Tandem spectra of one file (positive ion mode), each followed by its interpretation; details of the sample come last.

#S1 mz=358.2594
STRONG: 85.028 [C4H5O2+]
MEDIUM: 358.259 [C19H36NO5+ precursor] 144.106 95.086 [C7H11+] 81.070 [C6H9+]
WEAK: 204.124 198.097 155.143 [C10H19O+] 143.088 137.058 131.088 129.072 128.060 105.072 94.069 93.070 [C7H9+] 86.026 84.080 [C5H10N+]
Assignment: The ion is C19H36NO5+. (p = 0.99). Observed at 161 s.

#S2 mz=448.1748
STRONG: 129.102 [C6H13N2O+] 123.080 [C8H11O+] 115.021 [C5H7OS+] 111.044 [C6H7O2+] 95.086 [C7H11+] 86.097 [C5H12N+] 84.079 [C5H10N+] 84.045 [C4H6NO+] 83.051 76.022 [C2H6NS+]
MEDIUM: 448.178 [C18H30N3O8S+ precursor] 179.047 173.063 [C8H13O2S+] 162.022 [C5H8NO3S+] 141.093 130.051 [C5H8NO3+] 120.082 [C8H10N+] 95.050 [C6H7O+]
Assignment: The ion is C18H30N3O8S+. Likely class: Carboxylic acids and derivatives. (p = 0.91). Observed at 137 s.

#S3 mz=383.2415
STRONG: 137.060 [C8H9O2+] 131.086 [C10H11+] 129.067 107.050 [C7H7O+] 105.070 [C8H9+] 95.085 [C7H11+] 95.048 [C6H7O+] 91.054 [C7H7+] 81.070 [C6H9+] 79.053 [C6H7+]
MEDIUM: 229.111 155.083 119.086 [C9H11+] 111.044 [C6H7O2+] 109.065 [C7H9O+] 85.029 [C4H5O2+] 83.049 [C5H7O+] 81.034 [C5H5O+]
Assignment: The ion is C21H35O6+. This ion alone may not settle the call. (p = 0.91). Observed at 184 s.

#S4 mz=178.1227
STRONG: 91.055 [C7H7+ (C4H9NO lost)]
MEDIUM: 178.123 [C11H16NO+ precursor] 159.061 131.072 119.048 [C8H7O+ (C3H9N lost)] 117.945 90.946 84.085
WEAK: 172.924 154.942 135.079 [C9H11O+ (C2H5N lost)] 120.082 [C8H10N+ (C3H6O lost)] 105.072 97.968 91.954 81.021 79.056 78.985
Assignment: C11H16NO+; most likely C11H15NO as [M+H]+. No structure assigned. (p = 0.97). Observed at 130 s.

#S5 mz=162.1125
STRONG: 162.113 [C7H16NO3+ precursor]
MEDIUM: 103.039 [C4H7O3+ (C3H9N lost)] 102.091 [C5H12NO+ (C2H4O2 lost)] 85.028 [C4H5O2+ (C3H11NO lost)]
WEAK: 104.043 101.058 86.032
Assignment: The ion is C7H16NO3+. Likely class: Organonitrogen compounds. (p = 1.00). Observed at 19 s.

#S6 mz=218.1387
STRONG: 85.028 [C4H5O2+ (C6H15NO2 lost)]
MEDIUM: 218.137 [C10H20NO4+ precursor] 184.095 172.087 154.941 130.071 118.070 110.975 103.039 [C4H7O3+ (C6H13NO lost)] 95.046 84.082 [C5H10N+ (C5H10O4 lost)]
WEAK: 180.924 173.076 128.951 98.067 96.082 [C6H10N+ (C4H10O4 lost)] 90.948 82.036
Assignment: The ion is C10H20NO4+. (p = 0.93). Observed at 45 s.

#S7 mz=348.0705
STRONG: 136.062
MEDIUM: 137.046 97.027 [C5H5O2+]
WEAK: 348.073 [C10H15N5O7P+ precursor] 257.001 250.094 175.117 168.001 148.061 138.050 127.023 126.027 119.036 109.042 98.986 94.041 90.057 80.054
Assignment: C10H14N5O7P, [M+H]+: adenosine 5'-monophosphate or an isomer (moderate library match). Nc1ncnc2c1ncn2C1OC(COP(=O)(O)O)C(O)C1O Alternative with the same formula: 3'-AMP (Nc1ncnc2c1ncn2C1OC(CO)C(OP(=O)(O)O)C1O). Belongs to Nucleosides, nucleotides, and analogues / Purine nucleotides. Observed at 32 s.

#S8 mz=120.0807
STRONG: 120.082 [C8H10N+ precursor] 105.045 103.054 [C8H7+ (NH3 lost)]
MEDIUM: 93.070 [C7H9+ (HCN lost)] 91.054 [C7H7+ (CH3N lost)] 80.049 [C5H6N+ (C3H4 lost)] 77.038 [C6H5+ (C2H5N lost)]
WEAK: 118.068 106.050 104.058 95.048 92.027 77.013
Assignment: The ion is C8H10N+. (p = 1.00). Observed at 48 s.

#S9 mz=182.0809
STRONG: 136.076 [C8H10NO+ (CH2O2 lost)] 123.043 [C7H7O2+ (C2H5NO lost)] 119.049 [C8H7O+ (CH5NO2 lost)] 95.048 [C6H7O+ (C3H5NO2 lost)] 91.053 [C7H7+ (C2H5NO3 lost)]
MEDIUM: 165.055 [C9H9O3+ (NH3 lost)] 105.045 105.025 104.056 98.984 86.096 78.033
WEAK: 126.091 125.004 124.048 97.969 85.028 83.048
Assignment: Formula C9H11NO3, ion [M+H]+. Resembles Tyrosine (c1cc(CC(N)C(=O)O)ccc1O) but not peak for peak; possibly an isomer. Observed at 30 s.

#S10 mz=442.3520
STRONG: 442.353 [C25H48NO5+ precursor] 85.028 [C4H5O2+]
MEDIUM: 144.102 [C7H14NO2+] 81.069 [C6H9+]
WEAK: 145.049 132.079 131.085 124.047 121.068 109.099 107.049 [C7H7O+] 95.085 93.069 [C7H9+] 91.054 [C7H7+] 86.031 81.034 [C5H5O+] 80.059 79.055 [C6H7+]
Assignment: Fragments are those of a acylcarnitine. Mass fits CAR 18:1;O, C25H47NO5, as [M+H]+. The places of the oxygens and of any double bond are not determined. Observed at 194 s.

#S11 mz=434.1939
STRONG: 159.084 [C8H15OS+] 84.044 [C4H6NO+] 76.022 [C2H6NS+]
MEDIUM: 359.160 [C16H27N2O5S+ (C2H5NO2 lost)] 287.144 187.050 [C10H7N2O2+] 179.049 162.020 130.049 [C5H8NO3+] 127.112 [C8H15O+] 116.016 [C4H6NOS+] 109.100 [C8H13+] 99.079 [C6H11O+] 89.004 [C3H5OS+] 88.021 [C3H6NS+] 87.027 [C4H7S+] 83.061 [C4H7N2+] 81.071 [C6H9+]
Assignment: C18H32N3O7S+; most likely C18H31N3O7S as [M+H]+. No structure assigned. Likely class: Carboxylic acids and derivatives. (p = 0.97). Observed at 147 s.
Candidates for C18H31N3O7S [M+H]+, with the chance of each: CCCCCC(=O)CCSCC(NC(=O)CCC(N)C(=O)O)C(=O)NCC(=O)O (in silico) 0.15 | CCCCCC(CC=O)SCC(NC(=O)CCC(N)C(=O)O)C(=O)NCC(=O)O 0.11 | something else 0.74

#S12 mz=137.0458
STRONG: 137.046 [C5H5N4O+ precursor]
MEDIUM: 119.035 [C5H3N4+ (H2O lost)] 118.919 114.971 110.034 [C4H4N3O+ (HCN lost)] 110.020 95.084 94.039 [C4H4N3+ (HNCO lost)] 83.047 82.042 81.031
WEAK: 78.033
Assignment: C5H5N4O+; most likely C5H4N4O as [M+H]+. No structure assigned. (p = 0.99). Observed at 77 s.
Candidates for C5H4N4O [M+H]+, with the chance of each: Hypoxanthine, Oc1ncnc2nc[nH]c12 0.30 | 3-hydroxyimidazo[4,5-b]pyrazine, On1cnc2nccnc21 0.07 | 1,4-dihydropurin-6-one, O=C1NC=NC2N=CN=C12 0.05 | something else 0.58

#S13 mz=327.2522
STRONG: 133.104 119.086 [C9H11+] 117.067 109.064 [C7H9O+] 105.046 97.064 [C6H9O+] 95.084 [C7H11+] 95.048 [C6H7O+] 93.070 [C7H9+] 91.054 [C7H7+] 83.084 [C6H11+] 81.070 [C6H9+] 79.053 [C6H7+]
MEDIUM: 163.111 [C11H15O+ (C8H20O3 lost)] 143.084 [C11H11+ (C8H24O4 lost)] 131.087 [C10H11+ (C9H24O4 lost)] 109.101 [C8H13+] 81.033 [C5H5O+]
Assignment: The ion is C19H35O4+. (p = 1.00). Observed at 182 s.

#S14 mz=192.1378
STRONG: 192.139 [C12H18NO+ precursor] 119.050 [C8H7O+ (C4H11N lost)]
MEDIUM: 135.044 133.065 [C9H9O+ (C3H9N lost)] 123.076 120.055 109.065 [C7H9O+ (C5H9N lost)] 108.084 105.069 [C8H9+ (C4H9NO lost)] 95.049 [C6H7O+ (C6H11N lost)] 91.054 [C7H7+ (C5H11NO lost)] 81.070 [C6H9+ (C6H9NO lost)]
WEAK: 189.020 144.036 116.062 107.050 [C7H7O+ (C5H11N lost)] 98.094 79.022
Assignment: The ion is C12H18NO+. (p = 1.00). Observed at 175 s.

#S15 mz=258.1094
STRONG: 124.999 [C2H6O4P+ (C6H15NO2 lost)] 104.105 98.983 [H4O4P+ (C8H17NO2 lost)] 86.097 [C5H12N+ (C3H9O6P lost)]
MEDIUM: 184.071 166.062 [C5H13NO3P+ (C3H8O3 lost)] 156.978 137.047 136.064 123.054 90.053 [C3H8NO2+ (C5H13O4P lost)] 87.099 87.056
WEAK: 240.045 144.025 143.010 [C2H8O5P+ (C6H13NO lost)] 133.086 [C6H13O3+ (C2H8NO3P lost)] 132.075
Assignment: The ion is C8H21NO6P+. (p = 1.00). Observed at 29 s.

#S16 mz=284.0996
STRONG: 153.042 152.057 [C5H6N5O+ (C5H8O4 lost)] 135.031 [C5H3N4O+ (C5H11NO4 lost)]
MEDIUM: 110.034 [C4H4N3O+ (C6H10N2O4 lost)] 84.043 [C4H6NO+]
WEAK: 236.146 188.927 154.063 137.044 136.033 134.043 130.050 [C5H8NO3+ (C5H6N4O2 lost)] 128.045 [C4H6N3O2+ (C6H8N2O3 lost)] 111.038 109.050 85.064 79.056 77.038
Assignment: C10H14N5O5+; most likely C10H13N5O5 as [M+H]+. No structure assigned. Likely class: Purine nucleosides. (p = 0.94). Observed at 38 s.
Candidates for C10H13N5O5 [M+H]+, with the chance of each: Guanosine, Nc1nc2c(ncn2C2OC(CO)C(O)C2O)c(=O)[nH]1 0.41 | something else 0.59

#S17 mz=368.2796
STRONG: 368.281 [C21H38NO4+ precursor] 91.054 [C7H7+] 85.029 [C4H5O2+]
MEDIUM: 253.141 [C14H21O4+ (C7H17N lost)] 147.079 [C10H11O+] 144.103 141.068 [C11H9+] 131.086 [C10H11+] 128.061 119.081 119.052 105.069 [C8H9+] 105.044 95.049 [C6H7O+] 93.067 81.070 [C6H9+] 81.033 [C5H5O+] 79.055 [C6H7+]
Assignment: The ion is C21H38NO4+. Likely class: Fatty Acyls. (p = 0.98). Observed at 175 s.

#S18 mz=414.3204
STRONG: 414.321 [C23H44NO5+ precursor] 85.028 [C4H5O2+]
MEDIUM: 95.085 [C7H11+] 91.053 [C7H7+] 81.070 [C6H9+]
WEAK: 412.309 189.089 144.101 [C7H14NO2+] 143.088 135.042 121.103 107.048 97.028 95.047 93.070 [C7H9+] 86.030 83.050 [C5H7O+] 79.053 [C6H7+]
Assignment: Level 3: CAR 16:1;O | C23H43NO5 | [M+H]+. Observed at 184 s.

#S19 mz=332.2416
STRONG: 85.028 [C4H5O2+]
MEDIUM: 332.239 [C17H34NO5+ precursor] 144.102 [C7H14NO2+ (C10H20O3 lost)] 86.032
WEAK: 330.230 283.119 226.076 225.107 172.110 170.073 153.065 145.100 139.036 131.080 128.065 123.089 110.065 84.048
Assignment: acylcarnitine; CAR 10:0;O; C17H33NO5; [M+H]+. The places of the oxygens and of any double bond are not determined. Observed at 153 s.

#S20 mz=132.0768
STRONG: 132.077 [C4H10N3O2+ precursor] 90.055 [C3H8NO2+ (CH2N2 lost)]
MEDIUM: 87.055 [C3H7N2O+ (CH3NO lost)]
WEAK: 115.050 114.066 [C4H8N3O+ (H2O lost)] 91.059 87.079 86.096
Assignment: The ion is C4H10N3O2+. Likely class: Carboxylic acids and derivatives. (p = 1.00). Observed at 19 s.

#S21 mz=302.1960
STRONG: 85.028 [C4H5O2+] 81.070 [C6H9+] 79.054 [C6H7+]
MEDIUM: 268.123 144.102 [C7H14NO2+ (C8H14O3 lost)] 143.120 141.067 138.054 [C7H8NO2+ (C8H20O3 lost)] 135.048 130.066 [C9H8N+ (C6H20O5 lost)] 129.071 [C10H9+ (C5H19NO5 lost)] 128.062 127.032 117.067 107.049 [C7H7O+ (C8H21NO4 lost)] 95.084 [C7H11+] 86.098 84.046
Assignment: Fragments are those of a acylcarnitine. Mass fits CAR 8:1;O, C15H27NO5, as [M+H]+. Observed at 141 s.

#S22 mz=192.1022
STRONG: 192.103 [C11H14NO2+ precursor] 150.092 [C9H12NO+ (C2H2O lost)]
MEDIUM: 149.082 134.060 [C8H8NO+ (C3H6O lost)] 108.080 [C7H10N+ (C4H4O2 lost)]
WEAK: 181.075 174.090 [C11H12NO+ (H2O lost)] 151.093 150.053 [C8H8NO2+ (C3H6 lost)] 122.098 119.088 107.070 107.049 [C7H7O+ (C4H7NO lost)] 105.068 103.055 [C8H7+ (C3H7NO2 lost)] 92.059 91.053 [C7H7+ (C4H7NO2 lost)] 81.072
Assignment: The ion is C11H14NO2+. (p = 1.00). Observed at 144 s.

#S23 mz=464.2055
STRONG: 308.091 [C10H18N3O6S+ (C9H16O2 lost)] 162.021 [C5H8NO3S+] 139.113 [C9H15O+] 86.097 [C5H12N+] 84.044 [C4H6NO+] 83.049 [C5H7O+] 76.021 [C2H6NS+]
MEDIUM: 233.060 179.048 177.035 131.045 [C4H7N2O3+] 130.049 [C5H8NO3+] 120.080 [C8H10N+] 116.019 93.069 [C7H9+] 86.988 85.038 [C3H5N2O+] 84.081 [C5H10N+]
Assignment: C19H34N3O8S+; most likely C19H33N3O8S as [M+H]+. No structure assigned. (p = 0.96). Observed at 143 s.
Candidates for C19H33N3O8S [M+H]+, with the chance of each: GSHNA, CCCCCC1OC(O)CC1SCC(NC(=O)CCC(N)C(=O)O)C(=O)NCC(=O)O 0.30 | 4-hydroxynonenal glutathione, CCCCCC(O)C(CC=O)SCC(NC(=O)CCC(N)C(=O)O)C(=O)NCC(=O)O 0.21 | something else 0.49

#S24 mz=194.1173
STRONG: 135.044 [C8H7O2+ (C3H9N lost)] 107.048 [C7H7O+ (C4H9NO lost)]
MEDIUM: 194.119 [C11H16NO2+ precursor] 160.059 150.097 136.090 136.047 128.987 120.080 [C8H10N+ (C3H6O2 lost)] 118.956 116.962 105.042 100.989 91.054 [C7H7+ (C4H9NO2 lost)] 85.028 [C4H5O2+ (C7H11N lost)] 84.961 82.061 79.054 [C6H7+ (C5H9NO2 lost)]
Assignment: The ion is C11H16NO2+. (p = 0.99). Observed at 128 s.

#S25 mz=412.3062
STRONG: 85.028 [C4H5O2+]
MEDIUM: 412.306 [C23H42NO5+ precursor] 131.084 [C10H11+] 107.050 [C7H7O+] 105.072 93.070 [C7H9+] 91.053 [C7H7+] 79.055 [C6H7+]
WEAK: 410.261 163.111 [C11H15O+] 157.100 [C12H13+] 135.079 [C9H11O+] 129.071 [C10H9+] 121.066 109.102 [C8H13+] 95.085 [C7H11+] 81.070 [C6H9+] 81.033 [C5H5O+]
Assignment: [M+H]+ of CAR 16:2;O, C23H41NO5 (rule-based lipid annotation). The places of the oxygens and of any double bond are not determined. Observed at 179 s.

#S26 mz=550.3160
STRONG: 184.074 125.000 [C2H6O4P+] 104.107 [C5H14NO+] 86.097 [C5H12N+]
MEDIUM: 550.315 [C26H49NO9P+ precursor]
WEAK: 533.305 532.308 293.211 276.072 185.077 143.008 131.088 126.004 123.057 105.111 98.984 [H4O4P+] 91.053 87.100
Assignment: The ion is C26H49NO9P+. Likely class: Glycerophospholipids. (p = 0.93). Observed at 171 s.

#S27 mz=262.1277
STRONG: 132.077 85.029 [C4H5O2+ (C7H15NO4 lost)]
MEDIUM: 262.126 [C11H20NO6+ precursor] 144.102 [C7H14NO2+ (C4H6O4 lost)] 137.041 90.055 [C3H8NO2+ (C8H12O4 lost)]
WEAK: 215.140 203.084 167.044 164.930 138.052 136.932 118.038 115.071 110.062 108.077 102.054 [C4H8NO2+ (C7H12O4 lost)] 88.992
Assignment: Lipid: CAR 4:1;O2 (C11H19NO6, [M+H]+). Observed at 29 s.

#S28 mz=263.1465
STRONG: 132.077 [C4H10N3O2+ (C4H9N3O2 lost)] 90.055 [C3H8NO2+ (C5H11N5O2 lost)]
MEDIUM: 85.029 [C4H5O2+ (C4H14N6O2 lost)]
WEAK: 203.063 200.077 165.996 144.104 144.054 133.075 123.082 122.072 114.068 104.108 91.050 90.033 87.055 86.070 80.033
Assignment: The ion is C8H19N6O4+. (p = 1.00). Observed at 21 s.

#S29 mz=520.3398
STRONG: 184.073 [C5H15NO4P+] 125.000 [C2H6O4P+] 86.096 [C5H12N+]
WEAK: 520.340 [C26H51NO7P+ precursor] 186.078 185.077 166.062 143.010 126.002 104.107 98.984 87.100
Assignment: LPC 18:2, C26H50NO7P, [M+H]+; lysophosphatidylcholine by its class-specific fragments. Double-bond position and branching are not determined. Observed at 196 s.

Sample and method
Species: Mus musculus
Instrument: maXis
Sample: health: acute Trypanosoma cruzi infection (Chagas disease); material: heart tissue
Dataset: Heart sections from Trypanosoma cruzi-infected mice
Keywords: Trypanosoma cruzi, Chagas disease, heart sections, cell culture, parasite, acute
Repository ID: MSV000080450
